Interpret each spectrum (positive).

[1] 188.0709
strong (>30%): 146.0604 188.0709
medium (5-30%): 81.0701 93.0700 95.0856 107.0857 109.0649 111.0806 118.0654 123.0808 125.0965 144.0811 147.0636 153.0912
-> The ion is C11H10NO2+. Retention 103 s.
Peaks: 118.0654 = C8H8N+ (loss of C3H2O2); 144.0811 = C10H10N+ (loss of CO2); 146.0604 = C9H8NO+ (loss of C2H2O); 188.0709 = C11H10NO2+ precursor

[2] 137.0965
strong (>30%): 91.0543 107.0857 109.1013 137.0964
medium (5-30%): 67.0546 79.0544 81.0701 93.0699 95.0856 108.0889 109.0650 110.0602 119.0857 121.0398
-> The ion is C9H13O+. Retention 50 s.
Peaks: 67.0546 = C5H7+ (loss of C4H6O); 79.0544 = C6H7+ (loss of C3H6O); 81.0701 = C6H9+ (loss of C3H4O); 91.0543 = C7H7+ (loss of C2H6O); 93.0699 = C7H9+ (loss of C2H4O); 95.0856 = C7H11+ (loss of C2H2O); 107.0857 = C8H11+ (loss of CH2O); 109.0650 = C7H9O+ (loss of C2H4); 109.1013 = C8H13+ (loss of CO); 119.0857 = C9H11+ (loss of H2O); 137.0964 = C9H13O+ precursor

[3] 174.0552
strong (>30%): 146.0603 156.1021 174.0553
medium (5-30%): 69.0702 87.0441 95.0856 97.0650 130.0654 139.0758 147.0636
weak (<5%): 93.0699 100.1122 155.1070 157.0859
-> Ion C10H8NO2+, likely [M+H]+ of C10H7NO2; structure open. Retention 84 s.
Possible structures for C10H7NO2 [M+H]+ (probability): 0.41 2-quinolinecarboxylic acid, O=C(O)c1ccc2ccccc2n1; 0.59 other
Peaks: 130.0654 = C9H8N+ (loss of CO2); 146.0603 = C9H8NO+ (loss of CO); 174.0553 = C10H8NO2+ precursor

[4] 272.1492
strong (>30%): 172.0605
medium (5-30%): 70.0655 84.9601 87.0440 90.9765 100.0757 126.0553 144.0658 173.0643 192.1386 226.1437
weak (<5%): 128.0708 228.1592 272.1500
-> The ion is C13H22NO5+. Likely class: Carboxylic acids and derivatives. Retention 80 s.
Peaks: 70.0655 = C4H8N+; 87.0440 = C4H7O2+; 100.0757 = C5H10NO+; 126.0553 = C6H8NO2+; 128.0708 = C6H10NO2+; 144.0658 = C6H10NO3+; 172.0605 = C7H10NO4+; 192.1386 = C12H18NO+ (loss of CH4O4); 226.1437 = C12H20NO3+ (loss of CH2O2); 228.1592 = C12H22NO3+ (loss of CO2); 272.1500 = C13H22NO5+ precursor

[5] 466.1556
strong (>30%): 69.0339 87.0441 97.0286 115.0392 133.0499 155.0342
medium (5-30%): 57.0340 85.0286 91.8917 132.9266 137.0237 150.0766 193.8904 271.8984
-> The ion is C18H28NO13+. Retention 64 s.
Peaks: 57.0340 = C3H5O+; 69.0339 = C4H5O+; 85.0286 = C4H5O2+; 87.0441 = C4H7O2+; 97.0286 = C5H5O2+; 115.0392 = C5H7O3+; 133.0499 = C5H9O4+; 137.0237 = C7H5O3+; 150.0766 = C5H12NO4+; 155.0342 = C7H7O4+

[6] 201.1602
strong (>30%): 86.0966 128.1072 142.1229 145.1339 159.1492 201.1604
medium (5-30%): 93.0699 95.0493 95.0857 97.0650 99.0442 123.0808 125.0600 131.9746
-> Ion C10H21N2O2+, likely [M+H]+ of C10H20N2O2; structure open. Likely class: Carboxylic acids and derivatives. Retention 86 s.
Possible structures for C10H20N2O2 [M+H]+ (probability): 0.13 CCC(=O)NCCCCCNC(C)=O (in silico); 0.87 other
Peaks: 86.0966 = C5H12N+; 93.0699 = C7H9+; 95.0493 = C6H7O+; 95.0857 = C7H11+; 97.0650 = C6H9O+; 99.0442 = C5H7O2+; 123.0808 = C8H11O+ (loss of C2H10N2O); 128.1072 = C7H14NO+ (loss of C3H7NO); 142.1229 = C8H16NO+ (loss of C2H5NO); 145.1339 = C7H17N2O+ (loss of C3H4O); 159.1492 = C8H19N2O+ (loss of C2H2O); 201.1604 = C10H21N2O2+ precursor

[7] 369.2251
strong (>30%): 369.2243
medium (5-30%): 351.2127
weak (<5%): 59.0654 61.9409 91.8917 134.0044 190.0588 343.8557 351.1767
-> Unassigned. Retention 152 s.

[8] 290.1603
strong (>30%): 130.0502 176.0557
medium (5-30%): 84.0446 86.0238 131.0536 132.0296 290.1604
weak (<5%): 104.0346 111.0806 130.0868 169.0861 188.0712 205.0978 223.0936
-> Ion C13H24NO6+, likely [M+H]+ of C13H23NO6; structure open. Likely class: Carboxylic acids and derivatives. Retention 112 s.
Possible structures for C13H23NO6 [M+H]+ (probability): 0.13 2-(3-hydroxyoctanoylamino)pentanedioic acid, CCCCCC(O)CC(=O)NC(CCC(=O)O)C(=O)O (in silico); 0.06 O=C(O)CCC(NC(=O)CCCCCCCO)C(=O)O (in silico); 0.81 other
Peaks: 84.0446 = C4H6NO+; 86.0238 = C3H4NO2+; 130.0502 = C5H8NO3+; 132.0296 = C4H6NO4+; 176.0557 = C6H10NO5+; 188.0712 = C11H10NO2+; 290.1604 = C13H24NO6+ precursor

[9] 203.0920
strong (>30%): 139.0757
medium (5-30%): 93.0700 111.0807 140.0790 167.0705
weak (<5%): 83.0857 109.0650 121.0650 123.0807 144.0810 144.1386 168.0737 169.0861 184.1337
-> Ion C9H15O5+, likely [M+H]+ of C9H14O5; structure open. Retention 124 s.
Peaks: 83.0857 = C6H11+; 93.0700 = C7H9+; 111.0807 = C7H11O+ (loss of C2H4O4); 121.0650 = C8H9O+ (loss of CH6O4); 139.0757 = C8H11O2+ (loss of CH2O2 + H2O); 167.0705 = C9H11O3+ (loss of 2 H2O)

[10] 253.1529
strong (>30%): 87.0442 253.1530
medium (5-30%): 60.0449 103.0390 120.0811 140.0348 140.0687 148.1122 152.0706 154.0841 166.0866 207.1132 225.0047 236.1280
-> Ion C11H22N2NaO3+, likely [M+Na]+ of C11H22N2O3; structure open. Retention 54 s.
Peaks: 60.0449 = C2H6NO+; 87.0442 = C4H7O2+; 103.0390 = C4H7O3+; 120.0811 = C8H10N+; 140.0687 = C5H11NNaO2+; 148.1122 = C10H14N+; 152.0706 = C8H10NO2+; 154.0841 = C6H13NNaO2+ (loss of C5H9NO); 166.0866 = C9H12NO2+ (loss of C2H10NNaO); 253.1530 = C11H22N2NaO3+ precursor

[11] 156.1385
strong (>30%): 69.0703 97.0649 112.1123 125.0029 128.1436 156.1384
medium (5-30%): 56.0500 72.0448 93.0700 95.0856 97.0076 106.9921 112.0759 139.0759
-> The ion is C9H18NO+. Retention 128 s.
Peaks: 56.0500 = C3H6N+; 69.0703 = C5H9+ (loss of C4H9NO); 72.0448 = C3H6NO+ (loss of C6H12); 93.0700 = C7H9+ (loss of C2H9NO); 95.0856 = C7H11+ (loss of C2H7NO); 97.0649 = C6H9O+ (loss of C3H9N); 112.0759 = C6H10NO+ (loss of C3H8); 112.1123 = C7H14N+ (loss of C2H4O); 128.1436 = C8H18N+ (loss of CO); 156.1384 = C9H18NO+ precursor

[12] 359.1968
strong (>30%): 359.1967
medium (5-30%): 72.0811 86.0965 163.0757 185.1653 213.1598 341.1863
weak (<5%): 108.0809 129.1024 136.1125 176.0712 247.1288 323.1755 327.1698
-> Ion C20H27N2O4+, likely [M+H]+ of C20H26N2O4; structure open. Retention 38 s.
Peaks: 72.0811 = C4H10N+; 86.0965 = C5H12N+; 108.0809 = C7H10N+; 129.1024 = C6H13N2O+; 136.1125 = C9H14N+; 163.0757 = C10H11O2+; 176.0712 = C10H10NO2+; 185.1653 = C10H21N2O+; 213.1598 = C11H21N2O2+; 323.1755 = C20H23N2O2+ (loss of 2 H2O); 327.1698 = C19H23N2O3+ (loss of CH4O); 341.1863 = C20H25N2O3+ (loss of H2O); 359.1967 = C20H27N2O4+ precursor

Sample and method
Organism: Homo sapiens
Mass spectrometer: Q Exactive
Study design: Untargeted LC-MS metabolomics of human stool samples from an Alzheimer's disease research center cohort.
Material: stool
Title: U19 Stanford ADRC Samples
Keywords: metabolomics, stool samples
